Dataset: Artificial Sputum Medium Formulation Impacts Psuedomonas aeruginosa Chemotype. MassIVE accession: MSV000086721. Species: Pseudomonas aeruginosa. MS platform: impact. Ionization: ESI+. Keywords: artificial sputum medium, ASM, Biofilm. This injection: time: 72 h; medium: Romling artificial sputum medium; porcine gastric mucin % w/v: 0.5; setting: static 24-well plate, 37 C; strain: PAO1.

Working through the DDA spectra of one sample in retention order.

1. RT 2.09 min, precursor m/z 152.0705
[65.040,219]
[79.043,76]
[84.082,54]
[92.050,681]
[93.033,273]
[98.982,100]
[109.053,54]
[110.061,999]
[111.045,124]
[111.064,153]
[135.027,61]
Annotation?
C8H10NO2+; most likely C8H9NO2 as [M+H]+. No structure assigned. Estimated probability 0.93.
Fragment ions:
  65.040: C5H5+
  92.050: C6H6N+
  93.033: C6H5O+
  110.061: C6H8NO+
  111.045: C6H7O2+
Chance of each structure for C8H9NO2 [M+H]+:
  Acetaminophen, CC(=O)Nc1ccc(O)cc1 42%
  2-Acetamidophenol, CC(=O)Nc1ccccc1O 18%
  other 40%

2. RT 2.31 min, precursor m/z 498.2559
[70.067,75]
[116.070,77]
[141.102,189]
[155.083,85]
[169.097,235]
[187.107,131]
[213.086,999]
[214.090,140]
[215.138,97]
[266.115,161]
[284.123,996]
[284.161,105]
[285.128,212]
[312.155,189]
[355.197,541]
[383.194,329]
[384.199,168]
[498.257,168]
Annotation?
C22H36N5O8+; most likely C22H35N5O8 as [M+H]+. No structure assigned. Class: Polypeptides. Estimated probability 0.93.
Fragment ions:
  116.070: C5H10NO2+
  141.102: C7H13N2O+
  155.083: C7H11N2O2+
  169.097: C8H13N2O2+
  187.107: C8H15N2O3+
  213.086: C9H13N2O4+
  215.138: C10H19N2O3+
  284.123: C12H18N3O5+
  284.161: C13H22N3O4+
  312.155: C14H22N3O5+
  355.197: C16H27N4O5+
  383.194: C17H27N4O6+
  384.199: C19H30NO7+
  498.257: precursor
Chance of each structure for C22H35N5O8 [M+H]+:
  CC(N)C(=O)N1CCCC1C(=O)NC(CC(=O)O)C(=O)NC(C(=O)N1CCCC1C(=O)O)C(C)C (in silico) 20%
  other 80%

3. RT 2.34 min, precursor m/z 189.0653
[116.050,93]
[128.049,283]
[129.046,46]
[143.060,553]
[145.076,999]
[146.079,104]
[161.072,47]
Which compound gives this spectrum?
C10H9N2O2+; most likely C10H8N2O2 as [M+H]+. No structure assigned. Estimated probability 0.85.
Fragment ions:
  116.050: C8H6N+
  128.049: C9H6N+
  129.046: C8H5N2+
  143.060: C9H7N2+
  145.076: C9H9N2+
  161.072: C9H9N2O+

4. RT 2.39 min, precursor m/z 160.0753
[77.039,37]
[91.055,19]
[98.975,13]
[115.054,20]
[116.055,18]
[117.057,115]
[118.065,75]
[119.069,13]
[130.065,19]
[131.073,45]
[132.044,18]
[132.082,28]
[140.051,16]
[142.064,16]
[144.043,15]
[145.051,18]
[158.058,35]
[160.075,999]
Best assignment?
C10H10NO+; most likely C10H9NO as [M+H]+. No structure assigned. Estimated probability 0.97.
Fragment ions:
  77.039: C6H5+
  91.055: C7H7+
  115.054: C9H7+
  118.065: C8H8N+
  130.065: C9H8N+
  132.044: C8H6NO+
  132.082: C9H10N+
  142.064: C10H8N+
  144.043: C9H6NO+
  160.075: precursor

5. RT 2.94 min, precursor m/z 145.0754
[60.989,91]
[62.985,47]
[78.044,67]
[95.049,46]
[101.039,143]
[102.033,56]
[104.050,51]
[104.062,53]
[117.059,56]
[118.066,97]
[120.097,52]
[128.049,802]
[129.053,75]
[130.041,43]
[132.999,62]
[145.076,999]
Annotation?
C9H9N2+; most likely C9H8N2 as [M+H]+. No structure assigned. Estimated probability 0.95.
Fragment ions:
  101.039: C8H5+
  102.033: C7H4N+
  104.050: C7H6N+
  118.066: C8H8N+
  128.049: C9H6N+
  145.076: precursor
Chance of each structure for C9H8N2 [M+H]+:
  2-aminoquinoline, Nc1ccc2ccccc2n1 25%
  4-Aminoquinoline, Nc1ccnc2ccccc12 15%
  8-Aminoquinoline, Nc1cccc2cccnc12 8%
  isoquinolin-1-amine, Nc1nccc2ccccc12 3%
  other 49%

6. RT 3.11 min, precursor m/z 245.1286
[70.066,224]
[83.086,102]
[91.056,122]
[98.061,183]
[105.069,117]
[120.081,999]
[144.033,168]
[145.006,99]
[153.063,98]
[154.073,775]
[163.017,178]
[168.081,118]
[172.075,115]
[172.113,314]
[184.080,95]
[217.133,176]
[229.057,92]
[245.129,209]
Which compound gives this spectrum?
The ion is C14H17N2O2+. Class: Carboxylic acids and derivatives. Estimated probability 0.99.
Fragment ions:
  70.066: C4H8N+
  83.086: C6H11+
  98.061: C5H8NO+
  105.069: C8H9+
  120.081: C8H10N+
  168.081: C12H10N+
  172.075: C11H10NO+
  172.113: C12H14N+
  217.133: C13H17N2O+
  245.129: precursor

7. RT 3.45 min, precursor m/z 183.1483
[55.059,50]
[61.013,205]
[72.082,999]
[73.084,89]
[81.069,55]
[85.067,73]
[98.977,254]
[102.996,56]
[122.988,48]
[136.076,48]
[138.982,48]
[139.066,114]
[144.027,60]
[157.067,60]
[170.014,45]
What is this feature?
The ion is C10H19N2O+. Class: Carboxylic acids and derivatives. Estimated probability 0.92.
Fragment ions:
  72.082: C4H10N+
  81.069: C6H9+
Chance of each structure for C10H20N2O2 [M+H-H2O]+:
  Valrocemide, CCCC(CCC)C(=O)NCC(N)=O 30%
  other 70%

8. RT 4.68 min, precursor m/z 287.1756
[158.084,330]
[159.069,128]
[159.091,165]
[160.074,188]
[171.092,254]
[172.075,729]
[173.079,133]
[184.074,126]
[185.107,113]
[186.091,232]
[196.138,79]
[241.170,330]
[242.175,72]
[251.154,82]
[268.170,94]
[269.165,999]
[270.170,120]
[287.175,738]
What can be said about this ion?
C17H23N2O2+; most likely C17H22N2O2 as [M+H]+. No structure assigned. Estimated probability 0.93.
Fragment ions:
  159.091: C10H11N2+
  171.092: C11H11N2+
  172.075: C11H10NO+
  184.074: C12H10NO+
  185.107: C12H13N2+
  186.091: C12H12NO+
  241.170: C16H21N2+
  251.154: C17H19N2+
  269.165: C17H21N2O+
  287.175: precursor
